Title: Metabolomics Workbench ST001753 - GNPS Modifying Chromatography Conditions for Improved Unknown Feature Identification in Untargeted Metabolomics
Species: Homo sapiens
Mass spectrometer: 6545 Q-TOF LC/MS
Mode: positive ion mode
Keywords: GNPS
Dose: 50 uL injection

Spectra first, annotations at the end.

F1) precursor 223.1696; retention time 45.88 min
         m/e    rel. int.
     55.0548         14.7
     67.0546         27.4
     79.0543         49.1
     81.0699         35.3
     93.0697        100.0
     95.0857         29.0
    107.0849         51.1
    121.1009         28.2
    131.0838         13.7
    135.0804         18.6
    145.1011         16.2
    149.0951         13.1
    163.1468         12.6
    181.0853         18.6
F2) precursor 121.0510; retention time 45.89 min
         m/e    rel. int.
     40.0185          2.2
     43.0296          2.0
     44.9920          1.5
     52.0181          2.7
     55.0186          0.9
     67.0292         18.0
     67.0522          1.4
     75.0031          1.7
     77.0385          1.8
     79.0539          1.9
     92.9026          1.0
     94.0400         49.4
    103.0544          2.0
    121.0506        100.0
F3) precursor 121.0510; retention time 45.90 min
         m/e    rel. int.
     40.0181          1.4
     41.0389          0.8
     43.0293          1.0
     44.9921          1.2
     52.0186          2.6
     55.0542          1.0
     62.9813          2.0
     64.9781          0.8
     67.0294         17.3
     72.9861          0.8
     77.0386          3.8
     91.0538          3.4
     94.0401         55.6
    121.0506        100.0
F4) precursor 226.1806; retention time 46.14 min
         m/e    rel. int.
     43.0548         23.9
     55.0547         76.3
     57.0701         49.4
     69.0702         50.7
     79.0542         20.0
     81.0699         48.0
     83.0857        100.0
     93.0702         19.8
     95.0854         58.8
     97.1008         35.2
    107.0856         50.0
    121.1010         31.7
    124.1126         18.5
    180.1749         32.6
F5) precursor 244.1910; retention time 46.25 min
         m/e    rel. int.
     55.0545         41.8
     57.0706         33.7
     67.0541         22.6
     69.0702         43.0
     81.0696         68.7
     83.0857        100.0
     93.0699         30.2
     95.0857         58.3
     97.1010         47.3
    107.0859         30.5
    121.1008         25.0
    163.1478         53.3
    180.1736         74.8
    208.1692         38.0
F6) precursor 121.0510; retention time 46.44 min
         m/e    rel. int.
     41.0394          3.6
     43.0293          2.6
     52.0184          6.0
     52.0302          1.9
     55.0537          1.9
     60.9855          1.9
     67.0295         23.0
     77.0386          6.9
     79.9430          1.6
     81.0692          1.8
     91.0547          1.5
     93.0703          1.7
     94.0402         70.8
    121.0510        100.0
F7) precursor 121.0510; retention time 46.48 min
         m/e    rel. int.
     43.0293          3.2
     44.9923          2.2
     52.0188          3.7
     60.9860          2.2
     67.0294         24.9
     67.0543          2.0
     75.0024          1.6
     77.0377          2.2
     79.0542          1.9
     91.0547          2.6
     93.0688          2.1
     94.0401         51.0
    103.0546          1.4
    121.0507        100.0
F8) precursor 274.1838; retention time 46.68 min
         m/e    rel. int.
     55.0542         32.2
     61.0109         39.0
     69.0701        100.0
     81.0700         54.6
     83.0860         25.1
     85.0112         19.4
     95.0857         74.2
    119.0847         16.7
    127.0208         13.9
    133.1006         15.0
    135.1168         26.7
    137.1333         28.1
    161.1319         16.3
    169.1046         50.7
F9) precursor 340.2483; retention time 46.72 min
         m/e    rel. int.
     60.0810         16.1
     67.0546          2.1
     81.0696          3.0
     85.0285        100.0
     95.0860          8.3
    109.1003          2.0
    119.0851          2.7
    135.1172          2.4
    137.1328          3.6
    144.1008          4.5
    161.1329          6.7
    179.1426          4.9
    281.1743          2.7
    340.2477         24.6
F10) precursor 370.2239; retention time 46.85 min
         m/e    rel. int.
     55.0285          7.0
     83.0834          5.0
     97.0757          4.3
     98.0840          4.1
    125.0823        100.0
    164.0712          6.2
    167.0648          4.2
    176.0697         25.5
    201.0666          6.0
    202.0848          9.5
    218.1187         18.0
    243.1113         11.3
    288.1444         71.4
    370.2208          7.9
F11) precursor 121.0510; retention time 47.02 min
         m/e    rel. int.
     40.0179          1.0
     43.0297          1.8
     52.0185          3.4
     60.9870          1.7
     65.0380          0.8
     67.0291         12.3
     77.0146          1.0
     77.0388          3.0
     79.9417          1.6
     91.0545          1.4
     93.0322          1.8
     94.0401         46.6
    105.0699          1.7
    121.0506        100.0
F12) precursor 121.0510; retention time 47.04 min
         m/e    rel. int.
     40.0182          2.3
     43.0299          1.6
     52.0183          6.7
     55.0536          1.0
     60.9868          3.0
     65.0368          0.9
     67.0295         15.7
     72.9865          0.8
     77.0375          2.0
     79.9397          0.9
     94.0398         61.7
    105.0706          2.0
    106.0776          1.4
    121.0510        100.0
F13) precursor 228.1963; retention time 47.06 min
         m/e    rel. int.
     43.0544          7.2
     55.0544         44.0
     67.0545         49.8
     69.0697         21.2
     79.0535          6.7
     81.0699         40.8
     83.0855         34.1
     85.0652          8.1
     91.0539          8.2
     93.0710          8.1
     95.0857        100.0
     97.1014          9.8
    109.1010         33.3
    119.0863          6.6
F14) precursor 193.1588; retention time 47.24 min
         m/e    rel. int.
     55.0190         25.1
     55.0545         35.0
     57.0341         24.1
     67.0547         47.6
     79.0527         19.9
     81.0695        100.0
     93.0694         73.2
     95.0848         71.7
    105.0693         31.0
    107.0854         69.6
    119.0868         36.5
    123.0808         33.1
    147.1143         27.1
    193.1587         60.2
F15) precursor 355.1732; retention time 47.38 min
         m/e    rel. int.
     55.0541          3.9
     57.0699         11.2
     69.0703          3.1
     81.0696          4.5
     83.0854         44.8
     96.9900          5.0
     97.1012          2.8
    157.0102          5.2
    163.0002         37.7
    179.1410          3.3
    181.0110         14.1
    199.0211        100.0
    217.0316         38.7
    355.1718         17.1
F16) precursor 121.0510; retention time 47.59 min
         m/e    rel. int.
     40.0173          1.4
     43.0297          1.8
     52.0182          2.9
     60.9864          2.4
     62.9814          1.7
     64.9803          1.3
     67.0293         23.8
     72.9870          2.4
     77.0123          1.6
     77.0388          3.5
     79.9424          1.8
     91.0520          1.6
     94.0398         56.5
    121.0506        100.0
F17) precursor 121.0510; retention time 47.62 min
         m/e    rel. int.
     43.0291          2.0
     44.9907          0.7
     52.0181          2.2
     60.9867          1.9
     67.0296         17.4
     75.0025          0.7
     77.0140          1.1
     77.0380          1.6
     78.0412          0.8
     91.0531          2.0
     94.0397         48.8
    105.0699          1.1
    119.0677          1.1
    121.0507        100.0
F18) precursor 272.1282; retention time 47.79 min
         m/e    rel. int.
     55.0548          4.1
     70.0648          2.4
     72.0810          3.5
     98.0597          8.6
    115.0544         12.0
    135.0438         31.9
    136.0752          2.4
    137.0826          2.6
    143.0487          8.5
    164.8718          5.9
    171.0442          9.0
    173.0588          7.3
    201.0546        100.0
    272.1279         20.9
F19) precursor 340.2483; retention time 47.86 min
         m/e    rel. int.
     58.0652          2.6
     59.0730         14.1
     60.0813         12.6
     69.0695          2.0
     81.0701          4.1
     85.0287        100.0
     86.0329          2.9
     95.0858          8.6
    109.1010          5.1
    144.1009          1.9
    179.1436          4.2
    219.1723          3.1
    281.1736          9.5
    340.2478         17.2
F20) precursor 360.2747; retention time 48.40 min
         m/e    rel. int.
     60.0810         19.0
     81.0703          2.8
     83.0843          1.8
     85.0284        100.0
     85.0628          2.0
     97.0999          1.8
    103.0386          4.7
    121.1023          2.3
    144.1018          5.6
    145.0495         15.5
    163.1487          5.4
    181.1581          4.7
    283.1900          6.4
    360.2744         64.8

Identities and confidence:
F1 (223.1696): Ion formula C14H23O2+; adduct and structure open.
Peak assignments: m/z 149.0951 C10H13O+ (C4H10O lost) | m/z 145.1011 C11H13+ (C3H10O2 lost) | m/z 135.0804 C9H11O+ (C5H12O lost) | m/z 121.1009 C9H13+ | m/z 107.0849 C8H11+ | m/z 95.0857 C7H11+ | m/z 93.0697 C7H9+ | m/z 81.0699 C6H9+ | m/z 79.0543 C6H7+ | m/z 67.0546 C5H7+ | m/z 55.0548 C4H7+
F2 (121.0510): Level 2: Purine | C5H4N4 | [M+H]+ | [nH]1cnc2cncnc12 No standard was run, so an isomer is possible.
Peak assignments: m/z 121.0506 C5H5N4+ (precursor) | m/z 94.0400 C4H4N3+ (HCN lost) | m/z 67.0292 C3H3N2+ (C2H2N2 lost) | m/z 52.0181 C3H2N+ (C2H3N3 lost) | m/z 40.0185 C2H2N+ (C3H3N3 lost)
F3 (121.0510): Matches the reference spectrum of Purine. Formula C5H4N4, ion [M+H]+, structure c1nc2cncnc2[nH]1.
Peak assignments: m/z 121.0506 C5H5N4+ (precursor) | m/z 94.0401 C4H4N3+ (HCN lost) | m/z 67.0294 C3H3N2+ (C2H2N2 lost) | m/z 52.0186 C3H2N+ (C2H3N3 lost) | m/z 40.0181 C2H2N+ (C3H3N3 lost)
F4 (226.1806): Ion formula C13H24NO2+; adduct and structure open.
Peak assignments: m/z 180.1749 C12H22N+ (CH2O2 lost) | m/z 124.1126 C8H14N+ | m/z 121.1010 C9H13+ | m/z 107.0856 C8H11+ | m/z 97.1008 C7H13+ | m/z 95.0854 C7H11+ | m/z 93.0702 C7H9+ | m/z 83.0857 C6H11+ | m/z 81.0699 C6H9+ | m/z 79.0542 C6H7+ | m/z 69.0702 C5H9+ | m/z 57.0701 C4H9+ | m/z 55.0547 C4H7+ | m/z 43.0548 C3H7+
F5 (244.1910): Likely formula C13H25NO3 ([M+H]+, ion C13H26NO3+). Class: Fatty Acyls.
Peak assignments: m/z 208.1692 C13H22NO+ (2 H2O lost) | m/z 180.1736 C12H22N+ (CH2O2 + H2O lost) | m/z 163.1478 C12H19+ (CH7NO3 lost) | m/z 121.1008 C9H13+ | m/z 107.0859 C8H11+ | m/z 97.1010 C7H13+ | m/z 95.0857 C7H11+ | m/z 93.0699 C7H9+ | m/z 83.0857 C6H11+ | m/z 81.0696 C6H9+ | m/z 69.0702 C5H9+ | m/z 67.0541 C5H7+ | m/z 57.0706 C4H9+ | m/z 55.0545 C4H7+
Ranked candidates for C13H25NO3 [M+H]+: 0.14 13-amino-13-oxotridecanoic acid, NC(=O)CCCCCCCCCCCC(=O)O (in silico) | 0.86 other
F6 (121.0510): [M+H]+, C5H4N4, c1nc2cncnc2[nH]1, Purine [level 2]. Belongs to Organoheterocyclic compounds > Imidazopyrimidines.
Peak assignments: m/z 121.0510 C5H5N4+ (precursor) | m/z 94.0402 C4H4N3+ (HCN lost) | m/z 67.0295 C3H3N2+ (C2H2N2 lost) | m/z 52.0184 C3H2N+ (C2H3N3 lost)
F7 (121.0510): [M+H]+, C5H4N4, c1ncc2nc[nH]c2n1, Purine [level 2]. Class: Imidazopyrimidines.
Peak assignments: m/z 121.0507 C5H5N4+ (precursor) | m/z 94.0401 C4H4N3+ (HCN lost) | m/z 67.0294 C3H3N2+ (C2H2N2 lost) | m/z 52.0188 C3H2N+ (C2H3N3 lost)
F8 (274.1838): Ion formula C14H28NO2S+; adduct and structure open.
Peak assignments: m/z 169.1046 C10H17S+ | m/z 161.1319 C12H17+ | m/z 137.1333 C10H17+ | m/z 135.1168 C10H15+ | m/z 133.1006 C10H13+ | m/z 127.0208 C6H7OS+ | m/z 119.0847 C9H11+ | m/z 95.0857 C7H11+ | m/z 85.0112 C4H5S+ | m/z 83.0860 C6H11+ | m/z 81.0700 C6H9+ | m/z 69.0701 C5H9+ | m/z 61.0109 C2H5S+ | m/z 55.0542 C4H7+
F9 (340.2483): [M+H]+ of CAR 12:2, C19H33NO4 (rule-based lipid annotation).
Peak assignments: m/z 340.2477 C19H34NO4+ (precursor) | m/z 179.1426 C12H19O+ | m/z 161.1329 C12H17+ | m/z 144.1008 C7H14NO2+ | m/z 95.0860 C7H11+ | m/z 85.0285 C4H5O2+ | m/z 60.0810 C3H10N+
F10 (370.2239): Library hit: Cilostazol; C20H27N5O2; [M+H]+; O=C1CCc2cc(OCCCCc3nnnn3C3CCCCC3)ccc2N1. Regioisomers cannot be ruled out by MS2.
Peak assignments: m/z 370.2208 C20H28N5O2+ (precursor) | m/z 288.1444 C14H18N5O2+ (C6H10 lost) | m/z 243.1113 C12H13N5O+• | m/z 176.0697 C10H10NO2+ | m/z 164.0712 C9H10NO2+ | m/z 125.0823 C5H9N4+ | m/z 97.0757 C5H9N2+ | m/z 55.0285 C2H3N2+
F11 (121.0510): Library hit: Purine; C5H4N4; [M+H]+; c1ncc2nc[nH]c2n1. A positional isomer or stereoisomer could give the same spectrum. Compound class: Imidazopyrimidines.
Peak assignments: m/z 121.0506 C5H5N4+ (precursor) | m/z 94.0401 C4H4N3+ (HCN lost) | m/z 67.0291 C3H3N2+ (C2H2N2 lost) | m/z 52.0185 C3H2N+ (C2H3N3 lost) | m/z 40.0179 C2H2N+ (C3H3N3 lost)
F12 (121.0510): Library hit: Purine; C5H4N4; [M+H]+; c1ncc2nc[nH]c2n1. Compound class: Imidazopyrimidines.
Peak assignments: m/z 121.0510 C5H5N4+ (precursor) | m/z 94.0398 C4H4N3+ (HCN lost) | m/z 67.0295 C3H3N2+ (C2H2N2 lost) | m/z 52.0183 C3H2N+ (C2H3N3 lost) | m/z 40.0182 C2H2N+ (C3H3N3 lost)
F13 (228.1963): Ion formula C13H26NO2+; adduct and structure open.
Peak assignments: m/z 119.0863 C9H11+ | m/z 109.1010 C8H13+ | m/z 97.1014 C7H13+ | m/z 95.0857 C7H11+ | m/z 91.0539 C7H7+ | m/z 85.0652 C5H9O+ | m/z 83.0855 C6H11+ | m/z 81.0699 C6H9+ | m/z 79.0535 C6H7+ | m/z 69.0697 C5H9+ | m/z 67.0545 C5H7+ | m/z 55.0544 C4H7+ | m/z 43.0544 C3H7+
F14 (193.1588): Ion formula C13H21O+; adduct and structure open.
Peak assignments: m/z 193.1587 C13H21O+ (precursor) | m/z 123.0808 C8H11O+ (C5H10 lost) | m/z 107.0854 C8H11+ (C5H10O lost) | m/z 105.0693 C8H9+ (C5H12O lost) | m/z 95.0848 C7H11+ (C6H10O lost) | m/z 93.0694 C7H9+ | m/z 81.0695 C6H9+ | m/z 67.0547 C5H7+ | m/z 57.0341 C3H5O+ | m/z 55.0545 C4H7+
Ranked candidates for C13H20O [M+H]+: 0.14 C=CCCCCCCC=CC=CC=O (in silico) | 0.86 other
F15 (355.1732): Likely formula C16H28O7 ([M+Na]+, ion C16H28NaO7+). Class: Organooxygen compounds.
Peak assignments: m/z 355.1718 C16H28NaO7+ (precursor) | m/z 217.0316 C6H10NaO7+ | m/z 199.0211 C6H8NaO6+ | m/z 181.0110 C6H6NaO5+ | m/z 157.0102 C4H6NaO5+ | m/z 96.9900 C2H2NaO3+ | m/z 83.0854 C6H11+ | m/z 81.0696 C6H9+ | m/z 57.0699 C4H9+
Ranked candidates for C16H28O7 [M+Na]+: 0.42 CC1CCC(C(C)C)C(OC2OC(C(=O)O)C(O)C(O)C2O)C1 | 0.58 other
F16 (121.0510): Level 2: Purine | C5H4N4 | [M+H]+ | c1ncc2nc[nH]c2n1. Class: Imidazopyrimidines.
Peak assignments: m/z 121.0506 C5H5N4+ (precursor) | m/z 94.0398 C4H4N3+ (HCN lost) | m/z 67.0293 C3H3N2+ (C2H2N2 lost) | m/z 52.0182 C3H2N+ (C2H3N3 lost) | m/z 40.0173 C2H2N+ (C3H3N3 lost)
F17 (121.0510): Putatively Purine (C5H4N4, [M+H]+): c1nc2cncnc2[nH]1.
Peak assignments: m/z 121.0507 C5H5N4+ (precursor) | m/z 94.0397 C4H4N3+ (HCN lost) | m/z 77.0140 C4HN2+ (CH4N2 lost) | m/z 67.0296 C3H3N2+ (C2H2N2 lost) | m/z 52.0181 C3H2N+ (C2H3N3 lost)
F18 (272.1282): Formula C16H17NO3, ion [M+H]+. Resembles Piperyline (O=C(C=CC=Cc1ccc2c(c1)OCO2)N1CCCC1) but not peak for peak; possibly an isomer.
Peak assignments: m/z 272.1279 C16H18NO3+ (precursor) | m/z 201.0546 C12H9O3+ (C4H9N lost) | m/z 173.0588 C11H9O2+ (C5H9NO lost) | m/z 171.0442 C11H7O2+ | m/z 143.0487 C10H7O+ | m/z 136.0752 C8H10NO+ | m/z 135.0438 C8H7O2+ | m/z 115.0544 C9H7+ | m/z 98.0597 C5H8NO+
F19 (340.2483): Level 3: CAR 12:2 | C19H33NO4 | [M+H]+. Double-bond position and branching are not determined.
Peak assignments: m/z 340.2478 C19H34NO4+ (precursor) | m/z 281.1736 C16H25O4+ (C3H9N lost) | m/z 179.1436 C12H19O+ | m/z 109.1010 C8H13+ | m/z 95.0858 C7H11+ | m/z 85.0287 C4H5O2+ | m/z 81.0701 C6H9+ | m/z 60.0813 C3H10N+
F20 (360.2747): Fragments are those of a acylcarnitine. Mass fits CAR 12:0;O, C19H37NO5, as [M+H]+.
Peak assignments: m/z 360.2744 C19H38NO5+ (precursor) | m/z 283.1900 C16H27O4+ (C3H11NO lost) | m/z 181.1581 C12H21O+ | m/z 163.1487 C12H19+ | m/z 145.0495 C6H9O4+ | m/z 144.1018 C7H14NO2+ | m/z 103.0386 C4H7O3+ | m/z 85.0284 C4H5O2+ | m/z 60.0810 C3H10N+
